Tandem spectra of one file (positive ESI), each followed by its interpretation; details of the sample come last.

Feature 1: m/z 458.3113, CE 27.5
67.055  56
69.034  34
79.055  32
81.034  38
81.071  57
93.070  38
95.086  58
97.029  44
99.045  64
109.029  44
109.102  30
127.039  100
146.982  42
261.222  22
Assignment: Ion C24H44NO7+, likely [M+NH4]+ of C24H40O7; structure open. Confidence 0.98.
Peaks:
  261.222 C18H29O+
  127.039 C6H7O3+
  109.102 C8H13+
  109.029 C6H5O2+
  99.045 C5H7O2+
  97.029 C5H5O2+
  95.086 C7H11+
  93.070 C7H9+
  81.071 C6H9+
  81.034 C5H5O+
  79.055 C6H7+
  69.034 C4H5O+
  67.055 C5H7+

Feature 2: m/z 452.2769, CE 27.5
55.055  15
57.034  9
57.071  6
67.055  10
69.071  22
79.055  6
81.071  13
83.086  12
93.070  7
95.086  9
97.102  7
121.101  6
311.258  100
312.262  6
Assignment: Level 3: LPE 16:1 | C21H42NO7P | [M+H]+. The chain is known only by its carbons and double bonds.
Peaks:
  311.258 C19H35O3+
  121.101 C9H13+
  97.102 C7H13+
  95.086 C7H11+
  93.070 C7H9+
  83.086 C6H11+
  81.071 C6H9+
  79.055 C6H7+
  69.071 C5H9+
  67.055 C5H7+
  57.071 C4H9+
  57.034 C3H5O+
  55.055 C4H7+

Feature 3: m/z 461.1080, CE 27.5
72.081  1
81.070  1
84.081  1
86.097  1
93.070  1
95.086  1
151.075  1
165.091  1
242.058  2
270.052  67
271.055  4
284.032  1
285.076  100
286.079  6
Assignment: The ion is C22H21O11+. Confidence 1.00.
Peaks:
  285.076 C16H13O5+
  270.052 C15H10O5+•

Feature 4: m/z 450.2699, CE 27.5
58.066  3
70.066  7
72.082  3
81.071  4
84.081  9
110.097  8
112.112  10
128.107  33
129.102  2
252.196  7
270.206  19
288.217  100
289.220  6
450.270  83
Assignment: The ion is C21H40NO9+. Confidence 0.97.
Peaks:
  450.270 C21H40NO9+ precursor
  288.217 C15H30NO4+
  270.206 C15H28NO3+
  252.196 C15H26NO2+
  128.107 C7H14NO+
  112.112 C7H14N+
  110.097 C7H12N+
  84.081 C5H10N+
  70.066 C4H8N+

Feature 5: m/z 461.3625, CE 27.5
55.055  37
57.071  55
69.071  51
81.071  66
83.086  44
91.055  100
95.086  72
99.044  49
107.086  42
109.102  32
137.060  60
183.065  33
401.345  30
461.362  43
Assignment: The ion is C29H49O4+. Confidence 0.99.
Peaks:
  461.362 C29H49O4+ precursor
  183.065 C9H11O4+
  137.060 C8H9O2+
  109.102 C8H13+
  107.086 C8H11+
  99.044 C5H7O2+
  95.086 C7H11+
  91.055 C7H7+
  83.086 C6H11+
  81.071 C6H9+
  69.071 C5H9+
  57.071 C4H9+
  55.055 C4H7+

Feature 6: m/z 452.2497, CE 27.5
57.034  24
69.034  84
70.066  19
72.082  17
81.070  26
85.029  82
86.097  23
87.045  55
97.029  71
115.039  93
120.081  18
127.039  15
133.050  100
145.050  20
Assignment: The ion is C20H38NO10+. Confidence 0.99.
Peaks:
  145.050 C6H9O4+
  133.050 C5H9O4+
  127.039 C6H7O3+
  115.039 C5H7O3+
  97.029 C5H5O2+
  87.045 C4H7O2+
  85.029 C4H5O2+
  81.070 C6H9+
  69.034 C4H5O+
  57.034 C3H5O+

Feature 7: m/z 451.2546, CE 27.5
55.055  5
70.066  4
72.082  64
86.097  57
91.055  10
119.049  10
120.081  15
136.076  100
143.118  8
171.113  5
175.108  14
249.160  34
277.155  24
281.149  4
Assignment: Ion C22H35N4O6+, likely [M+H]+ of C22H34N4O6; structure open. Class: Polypeptides. Confidence 0.97.
Peaks:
  277.155 C15H21N2O3+
  249.160 C14H21N2O2+
  175.108 C7H15N2O3+
  171.113 C8H15N2O2+
  143.118 C7H15N2O+
  136.076 C8H10NO+
  120.081 C8H10N+
  119.049 C8H7O+
  91.055 C7H7+
  86.097 C5H12N+
  72.082 C4H10N+
  70.066 C4H8N+
  55.055 C4H7+
Possible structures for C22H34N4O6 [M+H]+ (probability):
  CC(C)CC(NC(=O)C(N)Cc1ccc(O)cc1)C(=O)NCC(=O)NC(C(=O)O)C(C)C (in silico) 0.08
  CCC(C)C(NC(=O)C(N)Cc1ccc(O)cc1)C(=O)NCC(=O)NC(C(=O)O)C(C)C (in silico) 0.04
  none of these 0.88

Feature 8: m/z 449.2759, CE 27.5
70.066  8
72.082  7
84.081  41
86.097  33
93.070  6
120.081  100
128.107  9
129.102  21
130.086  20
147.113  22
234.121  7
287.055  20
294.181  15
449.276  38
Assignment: Ion C23H37N4O5+, likely [M+H]+ of C23H36N4O5; structure open. Class: Polypeptides. Confidence 0.95.
Peaks:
  449.276 C23H37N4O5+ precursor
  294.181 C15H24N3O3+
  147.113 C6H15N2O2+
  130.086 C6H12NO2+
  129.102 C6H13N2O+
  128.107 C7H14NO+
  120.081 C8H10N+
  93.070 C7H9+
  86.097 C5H12N+
  84.081 C5H10N+
  72.082 C4H10N+
  70.066 C4H8N+
Possible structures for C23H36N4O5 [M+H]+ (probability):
  CCC(C)C(NC(C)=O)C(=O)NC(Cc1ccccc1)C(=O)NC(CCCCN)C(=O)O (in silico) 0.12
  CC(=O)NC(CC(C)C)C(=O)NC(Cc1ccccc1)C(=O)NC(CCCCN)C(=O)O (in silico) 0.08
  none of these 0.80

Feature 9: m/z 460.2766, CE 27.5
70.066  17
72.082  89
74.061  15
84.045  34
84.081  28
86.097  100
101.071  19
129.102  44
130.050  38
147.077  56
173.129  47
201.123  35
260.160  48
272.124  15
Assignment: Ion C20H38N5O7+, likely [M+H]+ of C20H37N5O7; structure open. Confidence 0.96.
Peaks:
  272.124 C11H18N3O5+
  260.160 C11H22N3O4+
  201.123 C9H17N2O3+
  173.129 C8H17N2O2+
  147.077 C5H11N2O3+
  130.050 C5H8NO3+
  129.102 C6H13N2O+
  101.071 C4H9N2O+
  86.097 C5H12N+
  84.081 C5H10N+
  84.045 C4H6NO+
  74.061 C3H8NO+
  72.082 C4H10N+
  70.066 C4H8N+

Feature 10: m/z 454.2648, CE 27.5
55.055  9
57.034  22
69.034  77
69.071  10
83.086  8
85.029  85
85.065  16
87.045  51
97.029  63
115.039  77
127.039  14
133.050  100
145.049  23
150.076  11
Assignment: Ion C20H40NO10+, likely [M+NH4]+ of C20H36O10; structure open. Class: Fatty Acyls. Confidence 0.94.
Peaks:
  150.076 C5H12NO4+
  145.049 C6H9O4+
  133.050 C5H9O4+
  127.039 C6H7O3+
  115.039 C5H7O3+
  97.029 C5H5O2+
  87.045 C4H7O2+
  85.065 C5H9O+
  85.029 C4H5O2+
  83.086 C6H11+
  69.071 C5H9+
  69.034 C4H5O+
  57.034 C3H5O+
  55.055 C4H7+

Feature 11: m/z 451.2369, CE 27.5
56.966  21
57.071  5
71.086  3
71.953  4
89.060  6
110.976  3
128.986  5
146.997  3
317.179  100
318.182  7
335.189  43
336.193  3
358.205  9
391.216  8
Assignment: Unassigned.

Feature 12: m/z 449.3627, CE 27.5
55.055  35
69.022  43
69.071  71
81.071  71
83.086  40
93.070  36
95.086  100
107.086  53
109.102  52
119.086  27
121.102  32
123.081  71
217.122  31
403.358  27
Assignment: The ion is C28H49O4+. Confidence 0.98.
Peaks:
  403.358 C27H47O2+ (loss of CH2O2)
  217.122 C14H17O2+
  123.081 C8H11O+
  121.102 C9H13+
  119.086 C9H11+
  109.102 C8H13+
  107.086 C8H11+
  95.086 C7H11+
  93.070 C7H9+
  83.086 C6H11+
  81.071 C6H9+
  69.071 C5H9+
  55.055 C4H7+

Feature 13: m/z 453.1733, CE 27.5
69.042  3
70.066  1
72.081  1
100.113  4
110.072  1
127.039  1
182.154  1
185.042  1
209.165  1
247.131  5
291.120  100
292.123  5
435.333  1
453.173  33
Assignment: Ion C20H30NaO10+, likely [M+Na]+ of C20H30O10; structure open. Confidence 0.97.
Peaks:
  453.173 C20H30NaO10+ precursor
  291.120 C14H20NaO5+
  247.131 C13H20NaO3+

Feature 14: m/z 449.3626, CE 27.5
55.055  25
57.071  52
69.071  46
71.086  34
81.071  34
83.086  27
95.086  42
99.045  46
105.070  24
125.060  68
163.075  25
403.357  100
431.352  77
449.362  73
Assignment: The ion is C28H49O4+. Confidence 0.94.
Peaks:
  449.362 C28H49O4+ precursor
  431.352 C28H47O3+ (loss of H2O)
  403.357 C27H47O2+ (loss of CH2O2)
  163.075 C10H11O2+
  125.060 C7H9O2+
  105.070 C8H9+
  99.045 C5H7O2+
  95.086 C7H11+
  83.086 C6H11+
  81.071 C6H9+
  71.086 C5H11+
  69.071 C5H9+
  57.071 C4H9+
  55.055 C4H7+

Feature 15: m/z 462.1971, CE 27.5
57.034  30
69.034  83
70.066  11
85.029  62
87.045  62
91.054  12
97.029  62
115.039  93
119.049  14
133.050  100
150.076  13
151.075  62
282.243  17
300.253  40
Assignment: Ion C20H32NO11+, likely [M+NH4]+ of C20H28O11; structure open. Class: Organooxygen compounds. Confidence 0.96.
Peaks:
  151.075 C9H11O2+
  150.076 C5H12NO4+
  133.050 C5H9O4+
  119.049 C8H7O+
  115.039 C5H7O3+
  97.029 C5H5O2+
  91.054 C7H7+
  87.045 C4H7O2+
  85.029 C4H5O2+
  69.034 C4H5O+
  57.034 C3H5O+

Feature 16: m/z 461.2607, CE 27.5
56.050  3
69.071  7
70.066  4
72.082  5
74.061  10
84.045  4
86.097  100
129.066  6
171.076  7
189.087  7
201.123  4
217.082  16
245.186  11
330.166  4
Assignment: Ion C20H37N4O8+, likely [M+H]+ of C20H36N4O8; structure open. Class: Polypeptides. Confidence 0.98.
Peaks:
  330.166 C14H24N3O6+
  245.186 C12H25N2O3+
  217.082 C8H13N2O5+
  189.087 C7H13N2O4+
  171.076 C7H11N2O3+
  129.066 C5H9N2O2+
  86.097 C5H12N+
  74.061 C3H8NO+
  72.082 C4H10N+
  70.066 C4H8N+
  69.071 C5H9+

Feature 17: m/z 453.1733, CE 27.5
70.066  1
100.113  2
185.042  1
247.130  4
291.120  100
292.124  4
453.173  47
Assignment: Ion C20H30NaO10+, likely [M+Na]+ of C20H30O10; structure open. Confidence 0.98.
Peaks:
  453.173 C20H30NaO10+ precursor
  291.120 C14H20NaO5+

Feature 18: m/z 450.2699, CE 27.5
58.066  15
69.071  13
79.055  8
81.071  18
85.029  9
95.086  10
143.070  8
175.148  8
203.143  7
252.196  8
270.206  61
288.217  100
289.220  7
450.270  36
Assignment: The ion is C21H40NO9+. Confidence 0.97.
Peaks:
  450.270 C21H40NO9+ precursor
  288.217 C15H30NO4+
  270.206 C15H28NO3+
  252.196 C15H26NO2+
  203.143 C14H19O+
  175.148 C13H19+
  143.070 C7H11O3+
  95.086 C7H11+
  85.029 C4H5O2+
  81.071 C6H9+
  79.055 C6H7+
  69.071 C5H9+
  58.066 C3H8N+

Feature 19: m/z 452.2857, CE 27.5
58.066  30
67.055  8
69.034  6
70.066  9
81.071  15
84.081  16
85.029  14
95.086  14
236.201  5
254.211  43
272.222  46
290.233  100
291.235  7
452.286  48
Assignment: The ion is C21H42NO9+. Confidence 0.97.
Peaks:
  452.286 C21H42NO9+ precursor
  290.233 C15H32NO4+
  272.222 C15H30NO3+
  254.211 C15H28NO2+
  236.201 C15H26NO+
  95.086 C7H11+
  85.029 C4H5O2+
  84.081 C5H10N+
  81.071 C6H9+
  70.066 C4H8N+
  69.034 C4H5O+
  67.055 C5H7+
  58.066 C3H8N+

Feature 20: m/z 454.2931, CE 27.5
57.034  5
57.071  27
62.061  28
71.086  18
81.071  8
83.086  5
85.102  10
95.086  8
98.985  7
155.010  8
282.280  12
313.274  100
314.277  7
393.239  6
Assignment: Level 3: LPE 16:0 | C21H44NO7P | [M+H]+.
Peaks:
  313.274 C19H37O3+
  282.280 C18H36NO+
  155.010 C3H8O5P+
  98.985 H4O4P+
  95.086 C7H11+
  85.102 C6H13+
  83.086 C6H11+
  81.071 C6H9+
  71.086 C5H11+
  62.061 C2H8NO+
  57.071 C4H9+
  57.034 C3H5O+

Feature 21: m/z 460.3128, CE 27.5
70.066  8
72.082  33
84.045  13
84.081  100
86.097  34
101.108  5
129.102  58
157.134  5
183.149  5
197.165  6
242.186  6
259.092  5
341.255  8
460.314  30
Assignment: Ion C21H42N5O6+, likely [M+H]+ of C21H41N5O6; structure open. Confidence 0.92.
Peaks:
  460.314 C21H42N5O6+ precursor
  341.255 C17H33N4O3+
  259.092 C10H15N2O6+
  242.186 C12H24N3O2+
  197.165 C11H21N2O+
  183.149 C10H19N2O+
  157.134 C8H17N2O+
  129.102 C6H13N2O+
  101.108 C5H13N2+
  86.097 C5H12N+
  84.081 C5H10N+
  84.045 C4H6NO+
  72.082 C4H10N+
  70.066 C4H8N+
Possible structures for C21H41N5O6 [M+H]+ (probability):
  CC(C)CC(NC(=O)C(NC(=O)C(N)CCCCN)C(C)C)C(=O)NC(C(=O)O)C(C)O (in silico) 0.08
  CCC(C)C(NC(=O)C(NC(=O)C(N)CCCCN)C(C)C)C(=O)NC(C(=O)O)C(C)O (in silico) 0.03
  none of these 0.89

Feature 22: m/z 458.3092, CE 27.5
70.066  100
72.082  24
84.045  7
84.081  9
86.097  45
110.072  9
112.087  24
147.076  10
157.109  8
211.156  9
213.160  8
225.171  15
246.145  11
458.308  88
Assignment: Ion C20H40N7O5+, likely [M+H]+ of C20H39N7O5; structure open. Class: Polypeptides. Confidence 0.92.
Peaks:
  458.308 C20H40N7O5+ precursor
  246.145 C10H20N3O4+
  225.171 C11H21N4O+
  213.160 C11H21N2O2+
  211.156 C10H19N4O+
  157.109 C6H13N4O+
  147.076 C5H11N2O3+
  112.087 C5H10N3+
  110.072 C5H8N3+
  86.097 C5H12N+
  84.081 C5H10N+
  84.045 C4H6NO+
  72.082 C4H10N+
  70.066 C4H8N+

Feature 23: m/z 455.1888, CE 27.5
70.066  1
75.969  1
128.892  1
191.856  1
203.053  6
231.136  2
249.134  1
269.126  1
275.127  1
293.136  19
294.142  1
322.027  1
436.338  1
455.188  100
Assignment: Ion C20H32NaO10+, likely [M+Na]+ of C20H32O10; structure open. Confidence 0.96.
Peaks:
  455.188 C20H32NaO10+ precursor
  293.136 C14H22NaO5+
  249.134 C11H21O6+
  231.136 C13H20NaO2+
  203.053 C6H12NaO6+

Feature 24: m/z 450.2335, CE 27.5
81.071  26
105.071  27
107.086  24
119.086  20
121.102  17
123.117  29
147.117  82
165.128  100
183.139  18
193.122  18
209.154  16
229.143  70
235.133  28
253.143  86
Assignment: The ion is C20H36NO10+. Confidence 0.97.
Peaks:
  253.143 C14H21O4+
  235.133 C14H19O3+
  229.143 C12H21O4+
  209.154 C13H21O2+
  193.122 C12H17O2+
  183.139 C11H19O2+
  165.128 C11H17O+
  147.117 C11H15+
  123.117 C9H15+
  121.102 C9H13+
  119.086 C9H11+
  107.086 C8H11+
  105.071 C8H9+
  81.071 C6H9+

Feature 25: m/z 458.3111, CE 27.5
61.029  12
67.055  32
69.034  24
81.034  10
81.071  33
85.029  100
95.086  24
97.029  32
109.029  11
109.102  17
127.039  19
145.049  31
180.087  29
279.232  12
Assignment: The ion is C24H44NO7+. Confidence 1.00.
Peaks:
  279.232 C18H31O2+
  180.087 C6H14NO5+
  145.049 C6H9O4+
  127.039 C6H7O3+
  109.102 C8H13+
  109.029 C6H5O2+
  97.029 C5H5O2+
  95.086 C7H11+
  85.029 C4H5O2+
  81.071 C6H9+
  81.034 C5H5O+
  69.034 C4H5O+
  67.055 C5H7+
  61.029 C2H5O2+

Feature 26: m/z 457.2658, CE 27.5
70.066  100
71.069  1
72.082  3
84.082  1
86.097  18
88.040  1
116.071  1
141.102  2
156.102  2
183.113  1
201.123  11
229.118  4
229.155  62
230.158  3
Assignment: The ion is C21H37N4O7+. Class: Polypeptides. Confidence 1.00.
Peaks:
  229.155 C11H21N2O3+
  201.123 C9H17N2O3+
  86.097 C5H12N+
  70.066 C4H8N+

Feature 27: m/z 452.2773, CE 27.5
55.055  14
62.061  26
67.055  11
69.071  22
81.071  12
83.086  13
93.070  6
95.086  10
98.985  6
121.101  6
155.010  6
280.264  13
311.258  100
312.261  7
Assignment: lysophosphatidylethanolamine; LPE 16:1; C21H42NO7P; [M+H]+. The chain is known only by its carbons and double bonds.
Peaks:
  311.258 C19H35O3+
  280.264 C18H34NO+
  155.010 C3H8O5P+
  121.101 C9H13+
  98.985 H4O4P+
  95.086 C7H11+
  93.070 C7H9+
  83.086 C6H11+
  81.071 C6H9+
  69.071 C5H9+
  67.055 C5H7+
  62.061 C2H8NO+
  55.055 C4H7+

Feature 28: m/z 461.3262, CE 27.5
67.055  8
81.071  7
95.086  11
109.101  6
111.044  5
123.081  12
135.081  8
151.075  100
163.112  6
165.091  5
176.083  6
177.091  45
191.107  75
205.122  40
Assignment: The ion is C28H45O5+. Class: Prenol lipids. Confidence 0.98.
Peaks:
  205.122 C13H17O2+
  191.107 C12H15O2+
  177.091 C11H13O2+
  165.091 C10H13O2+
  163.112 C11H15O+
  151.075 C9H11O2+
  135.081 C9H11O+
  123.081 C8H11O+
  111.044 C6H7O2+
  109.101 C8H13+
  95.086 C7H11+
  81.071 C6H9+
  67.055 C5H7+

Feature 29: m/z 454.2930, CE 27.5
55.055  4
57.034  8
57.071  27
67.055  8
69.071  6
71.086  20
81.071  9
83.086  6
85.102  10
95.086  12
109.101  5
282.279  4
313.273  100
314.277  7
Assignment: [M+H]+ of LPE 16:0, C21H44NO7P (rule-based lipid annotation). The spectrum gives chain length, not branching or attachment site.
Peaks:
  313.273 C19H37O3+
  109.101 C8H13+
  95.086 C7H11+
  85.102 C6H13+
  83.086 C6H11+
  81.071 C6H9+
  71.086 C5H11+
  69.071 C5H9+
  67.055 C5H7+
  57.071 C4H9+
  57.034 C3H5O+
  55.055 C4H7+

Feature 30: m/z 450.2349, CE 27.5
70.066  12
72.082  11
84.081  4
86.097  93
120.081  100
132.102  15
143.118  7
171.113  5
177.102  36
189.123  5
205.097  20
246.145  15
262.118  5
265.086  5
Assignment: Ion C21H32N5O6+, likely [M+H]+ of C21H31N5O6; structure open. Class: Polypeptides. Confidence 0.94.
Peaks:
  262.118 C13H16N3O3+
  246.145 C10H20N3O4+
  205.097 C11H13N2O2+
  189.123 C8H17N2O3+
  177.102 C10H13N2O+
  171.113 C8H15N2O2+
  143.118 C7H15N2O+
  132.102 C6H14NO2+
  120.081 C8H10N+
  86.097 C5H12N+
  84.081 C5H10N+
  72.082 C4H10N+
  70.066 C4H8N+

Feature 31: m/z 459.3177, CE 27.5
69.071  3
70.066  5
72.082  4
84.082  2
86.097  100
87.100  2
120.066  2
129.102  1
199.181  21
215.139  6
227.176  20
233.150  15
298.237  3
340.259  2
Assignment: The ion is C22H43N4O6+. Confidence 0.99.
Peaks:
  233.150 C10H21N2O4+
  227.176 C12H23N2O2+
  215.139 C10H19N2O3+
  199.181 C11H23N2O+
  86.097 C5H12N+
  70.066 C4H8N+

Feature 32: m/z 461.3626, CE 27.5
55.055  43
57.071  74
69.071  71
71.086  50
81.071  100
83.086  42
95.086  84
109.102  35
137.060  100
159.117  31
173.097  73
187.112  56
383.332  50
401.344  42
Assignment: The ion is C29H49O4+. Confidence 0.92.
Peaks:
  383.332 C27H43O+ (loss of C2H6O3)
  187.112 C13H15O+
  173.097 C12H13O+
  159.117 C12H15+
  137.060 C8H9O2+
  109.102 C8H13+
  95.086 C7H11+
  83.086 C6H11+
  81.071 C6H9+
  71.086 C5H11+
  69.071 C5H9+
  57.071 C4H9+
  55.055 C4H7+

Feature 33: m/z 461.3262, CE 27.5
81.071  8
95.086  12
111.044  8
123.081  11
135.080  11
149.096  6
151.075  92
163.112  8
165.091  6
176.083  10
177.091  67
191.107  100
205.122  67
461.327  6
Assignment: The ion is C28H45O5+. Confidence 0.99.
Peaks:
  461.327 C28H45O5+ precursor
  205.122 C13H17O2+
  191.107 C12H15O2+
  177.091 C11H13O2+
  176.083 C11H12O2+•
  165.091 C10H13O2+
  163.112 C11H15O+
  151.075 C9H11O2+
  149.096 C10H13O+
  135.080 C9H11O+
  123.081 C8H11O+
  111.044 C6H7O2+
  95.086 C7H11+
  81.071 C6H9+
